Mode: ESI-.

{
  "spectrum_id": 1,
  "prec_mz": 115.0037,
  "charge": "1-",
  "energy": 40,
  "ms2": {"59.0136": [32, "C2H3O2-"], "71.0139": [100, "C3H3O2-"], "71.0503": 56, "78.9592": 28, "96.9694": 25, "100.9387": 15, "115.0034": [23, "C4H3O4- precursor"]}
}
Ion C4H3O4-, likely [M-H]- of C4H4O4; structure open. It comes off at 13.0 min.
Possible structures for C4H4O4 [M-H]- (probability): Fumaric acid, O=C(O)C=CC(=O)O: 8% | 2-methylidenepropanedioic acid, C=C(C(=O)O)C(=O)O: 5% | Formylpyruvate, O=CCC(=O)C(=O)O: 3% | not listed: 84%

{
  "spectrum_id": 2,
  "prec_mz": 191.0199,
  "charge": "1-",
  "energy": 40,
  "ms2": {"57.0344": [5, "C3H5O-"], "59.0137": 4, "85.0299": [32, "C4H5O2-"], "87.0090": [42, "C3H3O3-"], "111.0088": [100, "C5H3O3-"], "129.0194": [10, "C5H5O4-"], "191.0199": [5, "C6H7O7- precursor"]}
}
Putatively Citric acid (C6H8O7, [M-H]-): O=C(O)CC(O)(CC(=O)O)C(=O)O. It comes off at 13.0 min.

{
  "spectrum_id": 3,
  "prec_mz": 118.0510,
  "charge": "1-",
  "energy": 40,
  "ms2": {"59.0137": [100, "C2H3O2-"], "72.0092": [6, "C2H2NO2-"], "74.0249": [5, "C2H4NO2-"]}
}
Ion C4H8NO3-, likely [M-H]- of C4H9NO3; structure open. Class: Carboxylic acids and derivatives. It comes off at 13.0 min.
Possible structures for C4H9NO3 [M-H]- (probability): threonine, CC(O)C(N)C(=O)O: 44% | N-hydroxy-N-(2-hydroxyethyl)acetamide, CC(=O)N(O)CCO: 9% | .gamma.-Amino-.beta.-hydroxybutyric acid, NCC(O)CC(=O)O: 8% | N-ethoxy-N-hydroxyacetamide, CCON(O)C(C)=O: 8% | N-hydroxy-N-(1-hydroxyethyl)acetamide, CC(=O)N(O)C(C)O: 5% | not listed: 26%

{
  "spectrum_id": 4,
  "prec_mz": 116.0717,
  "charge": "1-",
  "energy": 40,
  "ms2": {"59.0137": [2, "C2H3O2-"], "73.0294": [3, "C3H5O2-"], "74.0249": [6, "C2H4NO2-"], "89.0149": 2, "116.0717": [100, "C5H10NO2- precursor"]}
}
The ion is C5H10NO2-. It comes off at 13.1 min.

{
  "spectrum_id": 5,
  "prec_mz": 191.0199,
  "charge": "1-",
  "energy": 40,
  "ms2": {"57.0344": [5, "C3H5O-"], "85.0299": [29, "C4H5O2-"], "87.0090": [41, "C3H3O3-"], "111.0088": [100, "C5H3O3-"], "129.0192": [7, "C5H5O4-"], "191.0201": [4, "C6H7O7- precursor"]}
}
[M-H]- of Citric acid (C6H8O7); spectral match. C(O)(CC(=O)O)(CC(=O)O)C(=O)O. It comes off at 13.2 min.

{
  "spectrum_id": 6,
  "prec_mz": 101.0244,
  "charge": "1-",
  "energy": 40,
  "ms2": {"57.0342": [13, "C3H5O-"], "59.0137": [100, "C2H3O2-"], "73.0295": [17, "C3H5O2-"], "78.0775": 10}
}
The ion is C4H5O3-. It comes off at 12.9 min.

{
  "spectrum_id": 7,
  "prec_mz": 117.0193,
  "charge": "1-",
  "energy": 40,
  "ms2": {"59.0137": [24, "C2H3O2-"], "71.0505": 5, "73.0296": [100, "C3H5O2-"], "75.0090": [4, "C2H3O3-"], "88.0530": 4, "90.1107": 4, "99.0088": [9, "C4H3O3-"], "117.0194": [37, "C4H5O4- precursor"]}
}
The ion is C4H5O4-. It comes off at 12.9 min.

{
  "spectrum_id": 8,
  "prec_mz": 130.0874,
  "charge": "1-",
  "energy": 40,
  "ms2": {"58.0293": [1, "C2H4NO-"], "81.9779": 1, "88.0405": [3, "C3H6NO2-"], "130.0874": [100, "C6H12NO2- precursor"]}
}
The ion is C6H12NO2-. It comes off at 13.2 min.

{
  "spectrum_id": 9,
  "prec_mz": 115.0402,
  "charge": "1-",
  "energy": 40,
  "ms2": {"59.0138": [15, "C2H3O2-"], "71.0139": [100, "C3H3O2-"], "71.0503": [39, "C4H7O-"], "78.9550": 14, "115.0400": [40, "C5H7O3- precursor"]}
}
Ion C5H7O3-, likely [M-H]- of C5H8O3; structure open. It comes off at 13.0 min.
Possible structures for C5H8O3 [M-H]- (probability): 5-oxopentanoate, O=CCCCC(=O)O: 15% | 4-methyloxetane-2-carboxylic acid, CC1CC(C(=O)O)O1: 12% | 4-(1-hydroxyethyl)oxetan-2-one, CC(O)C1CC(=O)O1: 5% | not listed: 68%

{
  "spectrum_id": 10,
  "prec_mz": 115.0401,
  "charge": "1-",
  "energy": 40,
  "ms2": {"51.9957": [11, "C3O-•"], "59.0138": [23, "C2H3O2-"], "71.0139": [100, "C3H3O2-"], "71.0503": [62, "C4H7O-"], "115.0399": [61, "C5H7O3- precursor"]}
}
Ion C5H7O3-, likely [M-H]- of C5H8O3; structure open. It comes off at 13.2 min.
Possible structures for C5H8O3 [M-H]- (probability): 5-oxopentanoate, O=CCCCC(=O)O: 22% | not listed: 78%

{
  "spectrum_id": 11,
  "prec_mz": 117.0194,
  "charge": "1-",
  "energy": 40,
  "ms2": {"50.9636": 4, "59.0137": [21, "C2H3O2-"], "71.0503": 4, "73.0296": [100, "C3H5O2-"], "99.0084": [10, "C4H3O3-"], "117.0196": [36, "C4H5O4- precursor"]}
}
The ion is C4H5O4-. It comes off at 13.1 min.

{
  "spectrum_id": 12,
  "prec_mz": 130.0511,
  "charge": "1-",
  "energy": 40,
  "ms2": {"57.9467": 16, "58.0295": [16, "C2H4NO-"], "85.0971": 14, "86.0618": [18, "C4H8NO-"], "88.0406": [100, "C3H6NO2-"], "112.0407": [15, "C5H6NO2-"], "127.9755": 15, "130.0513": [52, "C5H8NO3- precursor"]}
}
Ion C5H8NO3-, likely [M-H]- of C5H9NO3; structure open. Class: Carboxylic acids and derivatives. It comes off at 12.9 min.
Possible structures for C5H9NO3 [M-H]- (probability): N-acetylalanine, CC(=O)NC(C)C(=O)O: 24% | N-Acetyl-beta-alanine, CC(=O)NCCC(=O)O: 17% | not listed: 59%

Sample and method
Source: Homo sapiens
MS platform: Thermo Q Exactive Plus Orbitrap
This injection: clinical group: glioblastoma; material: tumor-infiltrating myeloid cells; chromatography: HILIC; Water''s Xbridge amide (100 x 3mm, 3.5 um); treatment: Tumor
Title: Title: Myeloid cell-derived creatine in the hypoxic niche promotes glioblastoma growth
